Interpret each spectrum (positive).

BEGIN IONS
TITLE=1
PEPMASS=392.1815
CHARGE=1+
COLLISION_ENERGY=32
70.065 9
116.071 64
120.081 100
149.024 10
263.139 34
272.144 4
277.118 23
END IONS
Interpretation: C19H26N3O6+; most likely C19H25N3O6 as [M+H]+. No structure assigned. Class: Carboxylic acids and derivatives. Confidence 1.00. tR 7.3 min.
Possible structures for C19H25N3O6 [M+H]+ (probability): NC(CCC(=O)NC(Cc1ccccc1)C(=O)N1CCCC1C(=O)O)C(=O)O (in silico), p=0.20; something else, p=0.80
Annotated peaks: 70.065 = C4H8N+; 116.071 = C5H10NO2+; 120.081 = C8H10N+; 149.024 = C8H5O3+; 263.139 = C14H19N2O3+; 277.118 = C14H17N2O4+

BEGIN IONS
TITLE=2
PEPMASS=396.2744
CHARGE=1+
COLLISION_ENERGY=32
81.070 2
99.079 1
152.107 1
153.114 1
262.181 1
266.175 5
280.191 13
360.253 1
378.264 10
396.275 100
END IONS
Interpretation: Best ion formula, uncertain: C22H38NO5+. Confidence 0.66. tR 7.4 min.
Annotated peaks: 81.070 = C6H9+; 152.107 = C9H14NO+; 262.181 = C16H24NO2+; 266.175 = C15H24NO3+; 280.191 = C16H26NO3+; 360.253 = C22H34NO3+; 378.264 = C22H36NO4+; 396.275 = C22H38NO5+ precursor

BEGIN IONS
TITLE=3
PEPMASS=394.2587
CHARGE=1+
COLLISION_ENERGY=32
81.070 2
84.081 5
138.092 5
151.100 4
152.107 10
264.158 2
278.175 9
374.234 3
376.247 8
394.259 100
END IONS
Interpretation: The ion is C22H36NO5+. Confidence 0.99. tR 7.4 min.
Annotated peaks: 81.070 = C6H9+; 84.081 = C5H10N+; 138.092 = C8H12NO+; 151.100 = C9H13NO+•; 152.107 = C9H14NO+; 278.175 = C16H24NO3+; 376.247 = C22H34NO4+; 394.259 = C22H36NO5+ precursor

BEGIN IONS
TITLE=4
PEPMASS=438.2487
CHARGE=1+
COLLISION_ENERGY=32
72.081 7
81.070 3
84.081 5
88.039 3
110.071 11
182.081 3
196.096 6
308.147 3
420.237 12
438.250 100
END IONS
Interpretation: The ion is C23H36NO7+. Confidence 0.98. tR 7.4 min.
Annotated peaks: 72.081 = C4H10N+; 81.070 = C6H9+; 84.081 = C5H10N+; 88.039 = C3H6NO2+; 182.081 = C9H12NO3+; 196.096 = C10H14NO3+; 420.237 = C23H34NO6+; 438.250 = C23H36NO7+ precursor

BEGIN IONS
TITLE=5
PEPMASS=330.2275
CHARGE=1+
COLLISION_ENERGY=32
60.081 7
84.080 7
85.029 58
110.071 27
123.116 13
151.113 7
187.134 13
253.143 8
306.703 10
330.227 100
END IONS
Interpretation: CAR 10:1;O, C17H31NO5, [M+H]+; acylcarnitine by its class-specific fragments. Only the carbons, unsaturation and extra oxygens of the chain are known. tR 7.4 min.
Annotated peaks: 60.081 = C3H10N+; 84.080 = C5H10N+; 85.029 = C4H5O2+; 123.116 = C9H15+; 151.113 = C10H15O+; 187.134 = C10H19O3+; 253.143 = C14H21O4+; 330.227 = C17H32NO5+ precursor

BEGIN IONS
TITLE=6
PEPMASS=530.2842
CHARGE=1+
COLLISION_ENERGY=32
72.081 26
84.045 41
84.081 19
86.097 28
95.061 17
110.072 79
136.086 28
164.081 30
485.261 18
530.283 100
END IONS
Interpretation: The ion is C26H41N3NaO7+. Another ion of the same compound would help confirm this. Confidence 0.96. tR 7.4 min.
Annotated peaks: 72.081 = C4H10N+; 84.045 = C4H6NO+; 84.081 = C5H10N+; 86.097 = C5H12N+; 95.061 = C5H7N2+; 110.072 = C5H8N3+; 164.081 = C8H10N3O+; 485.261 = C25H38N2NaO6+; 530.283 = C26H41N3NaO7+ precursor

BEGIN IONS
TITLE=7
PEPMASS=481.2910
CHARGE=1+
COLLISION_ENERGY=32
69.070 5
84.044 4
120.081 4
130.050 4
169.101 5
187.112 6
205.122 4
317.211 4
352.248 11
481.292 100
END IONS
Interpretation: The ion is C25H41N2O7+. Confidence 0.90. tR 7.4 min.
Annotated peaks: 69.070 = C5H9+; 84.044 = C4H6NO+; 120.081 = C8H10N+; 130.050 = C5H8NO3+; 169.101 = C13H13+; 187.112 = C13H15O+; 205.122 = C13H17O2+; 317.211 = C20H29O3+; 352.248 = C20H34NO4+; 481.292 = C25H41N2O7+ precursor

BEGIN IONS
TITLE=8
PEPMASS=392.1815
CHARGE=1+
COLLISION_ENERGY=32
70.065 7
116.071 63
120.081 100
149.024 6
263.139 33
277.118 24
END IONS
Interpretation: C19H26N3O6+; most likely C19H25N3O6 as [M+H]+. No structure assigned. Class: Carboxylic acids and derivatives. Confidence 1.00. tR 7.4 min.
Possible structures for C19H25N3O6 [M+H]+ (probability): NC(CCC(=O)NC(Cc1ccccc1)C(=O)N1CCCC1C(=O)O)C(=O)O (in silico), p=0.20; something else, p=0.80
Annotated peaks: 70.065 = C4H8N+; 116.071 = C5H10NO2+; 120.081 = C8H10N+; 149.024 = C8H5O3+; 263.139 = C14H19N2O3+; 277.118 = C14H17N2O4+

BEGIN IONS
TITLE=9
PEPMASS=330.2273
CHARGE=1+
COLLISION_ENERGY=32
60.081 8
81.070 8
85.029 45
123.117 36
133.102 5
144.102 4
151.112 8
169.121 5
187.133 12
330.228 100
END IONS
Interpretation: acylcarnitine; CAR 10:1;O; C17H31NO5; [M+H]+. Only the carbons, unsaturation and extra oxygens of the chain are known. tR 7.4 min.
Annotated peaks: 60.081 = C3H10N+; 81.070 = C6H9+; 85.029 = C4H5O2+; 123.117 = C9H15+; 133.102 = C10H13+; 144.102 = C7H14NO2+; 151.112 = C10H15O+; 187.133 = C10H19O3+; 330.228 = C17H32NO5+ precursor

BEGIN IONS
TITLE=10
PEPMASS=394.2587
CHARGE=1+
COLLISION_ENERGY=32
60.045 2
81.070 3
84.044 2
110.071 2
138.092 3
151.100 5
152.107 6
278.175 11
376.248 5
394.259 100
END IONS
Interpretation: The ion is C22H36NO5+. Confidence 0.99. tR 7.4 min.
Annotated peaks: 60.045 = C2H6NO+; 81.070 = C6H9+; 84.044 = C4H6NO+; 138.092 = C8H12NO+; 151.100 = C9H13NO+•; 152.107 = C9H14NO+; 278.175 = C16H24NO3+; 376.248 = C22H34NO4+; 394.259 = C22H36NO5+ precursor

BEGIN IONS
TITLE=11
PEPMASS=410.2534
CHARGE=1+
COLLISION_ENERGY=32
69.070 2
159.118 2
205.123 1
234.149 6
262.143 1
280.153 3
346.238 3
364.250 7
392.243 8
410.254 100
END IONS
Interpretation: C22H36NO6+; most likely C22H35NO6 as [M+H]+. No structure assigned. Confidence 0.85. tR 7.5 min.
Annotated peaks: 69.070 = C5H9+; 159.118 = C12H15+; 205.123 = C13H17O2+; 234.149 = C14H20NO2+; 346.238 = C21H32NO3+; 364.250 = C21H34NO4+; 392.243 = C22H34NO5+; 410.254 = C22H36NO6+ precursor

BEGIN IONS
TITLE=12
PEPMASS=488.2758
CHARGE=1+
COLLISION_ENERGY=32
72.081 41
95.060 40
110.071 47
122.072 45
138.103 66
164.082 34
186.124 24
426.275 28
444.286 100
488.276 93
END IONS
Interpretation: The ion is C26H38N3O6+. May be an in-source fragment. Confidence 0.95. tR 7.5 min.
Annotated peaks: 72.081 = C4H10N+; 95.060 = C5H7N2+; 110.071 = C5H8N3+; 122.072 = C6H8N3+; 138.103 = C7H12N3+; 164.082 = C8H10N3O+; 186.124 = C8H16N3O2+; 426.275 = C25H36N3O3+; 444.286 = C25H38N3O4+; 488.276 = C26H38N3O6+ precursor

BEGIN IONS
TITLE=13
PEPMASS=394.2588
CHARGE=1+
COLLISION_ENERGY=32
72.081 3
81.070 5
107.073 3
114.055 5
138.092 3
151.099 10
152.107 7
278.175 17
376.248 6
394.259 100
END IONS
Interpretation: The ion is C22H36NO5+. Confidence 0.99. tR 7.5 min.
Annotated peaks: 72.081 = C4H10N+; 81.070 = C6H9+; 107.073 = C7H9N+•; 114.055 = C5H8NO2+; 138.092 = C8H12NO+; 151.099 = C9H13NO+•; 152.107 = C9H14NO+; 278.175 = C16H24NO3+; 376.248 = C22H34NO4+; 394.259 = C22H36NO5+ precursor

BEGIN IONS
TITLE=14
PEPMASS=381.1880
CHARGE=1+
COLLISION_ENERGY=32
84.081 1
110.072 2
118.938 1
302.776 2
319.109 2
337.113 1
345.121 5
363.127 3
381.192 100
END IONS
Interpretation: Unknown. tR 7.6 min.

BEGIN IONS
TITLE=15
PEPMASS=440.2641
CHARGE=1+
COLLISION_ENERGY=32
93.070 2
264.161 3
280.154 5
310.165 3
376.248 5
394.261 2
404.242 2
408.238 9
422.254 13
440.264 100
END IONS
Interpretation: The ion is C23H38NO7+. Confidence 0.93. tR 7.6 min.
Annotated peaks: 93.070 = C7H9+; 280.154 = C15H22NO4+; 310.165 = C16H24NO5+; 376.248 = C22H34NO4+; 408.238 = C22H34NO6+; 422.254 = C23H36NO6+; 440.264 = C23H38NO7+ precursor

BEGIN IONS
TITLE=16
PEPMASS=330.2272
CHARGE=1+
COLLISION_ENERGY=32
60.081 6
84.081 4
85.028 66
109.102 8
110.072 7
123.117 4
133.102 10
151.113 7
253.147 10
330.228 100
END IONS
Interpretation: [M+H]+ of CAR 10:1;O, C17H31NO5 (rule-based lipid annotation). tR 7.6 min.
Annotated peaks: 60.081 = C3H10N+; 84.081 = C5H10N+; 85.028 = C4H5O2+; 109.102 = C8H13+; 123.117 = C9H15+; 133.102 = C10H13+; 151.113 = C10H15O+; 330.228 = C17H32NO5+ precursor

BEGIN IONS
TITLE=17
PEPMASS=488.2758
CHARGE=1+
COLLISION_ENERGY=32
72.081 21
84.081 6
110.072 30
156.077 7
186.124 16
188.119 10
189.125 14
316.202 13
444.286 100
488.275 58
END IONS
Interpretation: The ion is C26H38N3O6+. May be an in-source fragment. Confidence 0.92. tR 7.6 min.
Annotated peaks: 72.081 = C4H10N+; 84.081 = C5H10N+; 110.072 = C5H8N3+; 156.077 = C6H10N3O2+; 186.124 = C8H16N3O2+; 188.119 = C11H14N3+; 189.125 = C11H15N3+•; 316.202 = C18H26N3O2+; 444.286 = C25H38N3O4+; 488.275 = C26H38N3O6+ precursor

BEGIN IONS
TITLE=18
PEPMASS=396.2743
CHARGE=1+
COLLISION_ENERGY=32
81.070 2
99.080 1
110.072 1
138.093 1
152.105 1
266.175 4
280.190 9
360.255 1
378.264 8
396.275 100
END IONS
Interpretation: Best ion formula, uncertain: C22H38NO5+. Confidence 0.66. tR 7.6 min.
Annotated peaks: 81.070 = C6H9+; 99.080 = C6H11O+; 266.175 = C15H24NO3+; 280.190 = C16H26NO3+; 360.255 = C22H34NO3+; 378.264 = C22H36NO4+; 396.275 = C22H38NO5+ precursor

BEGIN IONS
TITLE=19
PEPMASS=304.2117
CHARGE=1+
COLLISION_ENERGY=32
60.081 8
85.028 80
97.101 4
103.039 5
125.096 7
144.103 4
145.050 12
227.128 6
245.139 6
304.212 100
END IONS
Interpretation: acylcarnitine; CAR 8:0;O; C15H29NO5; [M+H]+. The places of the oxygens and of any double bond are not determined. tR 7.6 min.
Annotated peaks: 60.081 = C3H10N+; 85.028 = C4H5O2+; 97.101 = C7H13+; 103.039 = C4H7O3+; 125.096 = C8H13O+; 144.103 = C7H14NO2+; 145.050 = C6H9O4+; 227.128 = C12H19O4+; 245.139 = C12H21O5+; 304.212 = C15H30NO5+ precursor

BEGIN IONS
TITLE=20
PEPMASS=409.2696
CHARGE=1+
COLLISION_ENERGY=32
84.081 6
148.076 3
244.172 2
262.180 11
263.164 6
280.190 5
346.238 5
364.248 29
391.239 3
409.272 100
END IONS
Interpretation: The ion is C22H37N2O5+. Confidence 0.95. tR 7.6 min.
Annotated peaks: 84.081 = C5H10N+; 148.076 = C9H10NO+; 262.180 = C16H24NO2+; 263.164 = C16H23O3+; 280.190 = C16H26NO3+; 346.238 = C21H32NO3+; 364.248 = C21H34NO4+; 409.272 = C22H37N2O5+ precursor

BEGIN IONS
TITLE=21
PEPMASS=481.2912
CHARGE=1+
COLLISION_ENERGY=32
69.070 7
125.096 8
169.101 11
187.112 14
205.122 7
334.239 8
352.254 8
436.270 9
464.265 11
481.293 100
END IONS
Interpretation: The ion is C25H41N2O7+. Confidence 0.90. tR 7.7 min.
Annotated peaks: 69.070 = C5H9+; 125.096 = C8H13O+; 169.101 = C13H13+; 187.112 = C13H15O+; 205.122 = C13H17O2+; 334.239 = C23H30N2+•; 436.270 = C24H38NO6+; 464.265 = C25H38NO7+; 481.293 = C25H41N2O7+ precursor

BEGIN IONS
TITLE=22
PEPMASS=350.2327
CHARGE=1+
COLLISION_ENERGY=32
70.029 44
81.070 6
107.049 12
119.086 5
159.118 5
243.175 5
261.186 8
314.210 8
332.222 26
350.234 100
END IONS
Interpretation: The ion is C20H32NO4+. Another ion of the same compound would help confirm this. Confidence 0.91. tR 7.7 min.
Annotated peaks: 70.029 = C3H4NO+; 81.070 = C6H9+; 107.049 = C7H7O+; 119.086 = C9H11+; 243.175 = C17H23O+; 261.186 = C17H25O2+; 332.222 = C20H30NO3+; 350.234 = C20H32NO4+ precursor

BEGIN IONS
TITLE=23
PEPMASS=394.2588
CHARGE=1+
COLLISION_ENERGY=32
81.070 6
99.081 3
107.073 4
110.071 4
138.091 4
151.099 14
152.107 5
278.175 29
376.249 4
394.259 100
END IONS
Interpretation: The ion is C22H36NO5+. Confidence 0.99. tR 7.7 min.
Annotated peaks: 81.070 = C6H9+; 99.081 = C6H11O+; 107.073 = C7H9N+•; 138.091 = C8H12NO+; 151.099 = C9H13NO+•; 152.107 = C9H14NO+; 278.175 = C16H24NO3+; 376.249 = C22H34NO4+; 394.259 = C22H36NO5+ precursor

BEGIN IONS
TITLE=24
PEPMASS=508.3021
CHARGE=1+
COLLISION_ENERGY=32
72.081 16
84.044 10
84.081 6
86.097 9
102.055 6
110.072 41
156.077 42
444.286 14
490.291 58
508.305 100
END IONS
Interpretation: Best ion formula, uncertain: C26H42N3O7+. Confidence 0.75. tR 7.7 min.
Annotated peaks: 72.081 = C4H10N+; 84.044 = C4H6NO+; 84.081 = C5H10N+; 86.097 = C5H12N+; 102.055 = C4H8NO2+; 110.072 = C5H8N3+; 156.077 = C6H10N3O2+; 444.286 = C25H38N3O4+; 490.291 = C26H40N3O6+; 508.305 = C26H42N3O7+ precursor

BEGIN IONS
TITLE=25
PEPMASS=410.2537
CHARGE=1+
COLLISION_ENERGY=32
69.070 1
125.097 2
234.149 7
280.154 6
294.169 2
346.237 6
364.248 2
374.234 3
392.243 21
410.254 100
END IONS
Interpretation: The ion is C22H36NO6+. Confidence 1.00. tR 7.7 min.
Annotated peaks: 69.070 = C5H9+; 125.097 = C8H13O+; 234.149 = C14H20NO2+; 280.154 = C15H22NO4+; 294.169 = C16H24NO4+; 346.237 = C21H32NO3+; 364.248 = C21H34NO4+; 374.234 = C22H32NO4+; 392.243 = C22H34NO5+; 410.254 = C22H36NO6+ precursor

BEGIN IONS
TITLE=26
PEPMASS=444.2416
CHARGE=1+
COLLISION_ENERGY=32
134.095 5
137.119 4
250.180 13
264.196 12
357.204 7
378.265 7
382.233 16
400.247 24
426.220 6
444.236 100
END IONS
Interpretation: Not annotated. tR 7.8 min.

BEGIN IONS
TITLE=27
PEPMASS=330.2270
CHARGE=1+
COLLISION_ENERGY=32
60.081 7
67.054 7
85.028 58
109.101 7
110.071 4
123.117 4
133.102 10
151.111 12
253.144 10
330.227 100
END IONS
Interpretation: Level 3: CAR 10:1;O | C17H31NO5 | [M+H]+. The places of the oxygens and of any double bond are not determined. tR 7.8 min.
Annotated peaks: 60.081 = C3H10N+; 67.054 = C5H7+; 85.028 = C4H5O2+; 109.101 = C8H13+; 123.117 = C9H15+; 133.102 = C10H13+; 151.111 = C10H15O+; 253.144 = C14H21O4+; 330.227 = C17H32NO5+ precursor

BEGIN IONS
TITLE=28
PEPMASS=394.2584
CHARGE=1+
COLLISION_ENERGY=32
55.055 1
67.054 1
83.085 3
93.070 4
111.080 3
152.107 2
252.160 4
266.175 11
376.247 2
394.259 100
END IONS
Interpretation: The ion is C22H36NO5+. Confidence 0.98. tR 7.8 min.
Annotated peaks: 55.055 = C4H7+; 67.054 = C5H7+; 83.085 = C6H11+; 93.070 = C7H9+; 111.080 = C7H11O+; 152.107 = C9H14NO+; 252.160 = C14H22NO3+; 266.175 = C15H24NO3+; 376.247 = C22H34NO4+; 394.259 = C22H36NO5+ precursor

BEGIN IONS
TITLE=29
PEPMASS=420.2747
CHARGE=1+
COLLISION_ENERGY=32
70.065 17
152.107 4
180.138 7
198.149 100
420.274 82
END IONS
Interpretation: Best ion formula, uncertain: C24H38NO5+. Confidence 0.66. tR 7.9 min.
Annotated peaks: 70.065 = C4H8N+; 180.138 = C11H18NO+; 198.149 = C11H20NO2+; 420.274 = C24H38NO5+ precursor

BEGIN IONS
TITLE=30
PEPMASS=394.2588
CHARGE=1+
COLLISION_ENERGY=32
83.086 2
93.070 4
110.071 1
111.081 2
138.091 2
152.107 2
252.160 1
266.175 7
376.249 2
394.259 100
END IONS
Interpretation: The ion is C22H36NO5+. Confidence 0.98. tR 7.9 min.
Annotated peaks: 83.086 = C6H11+; 93.070 = C7H9+; 111.081 = C7H11O+; 138.091 = C8H12NO+; 152.107 = C9H14NO+; 252.160 = C14H22NO3+; 266.175 = C15H24NO3+; 376.249 = C22H34NO4+; 394.259 = C22H36NO5+ precursor

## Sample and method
Organism: Homo sapiens
MS platform: Thermo Q Exactive HF-X Orbitrap
Preparation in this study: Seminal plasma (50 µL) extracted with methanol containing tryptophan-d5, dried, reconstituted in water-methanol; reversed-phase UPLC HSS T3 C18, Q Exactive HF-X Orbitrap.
Clinical group: low semen quality
Material: seminal plasma
Birth outcome: Not-live birth
Sample metadata: chromatography: Reversed phase; Acquity UPLC HSS T3 C18 (100 x 2.1mm, 1.8um)
Data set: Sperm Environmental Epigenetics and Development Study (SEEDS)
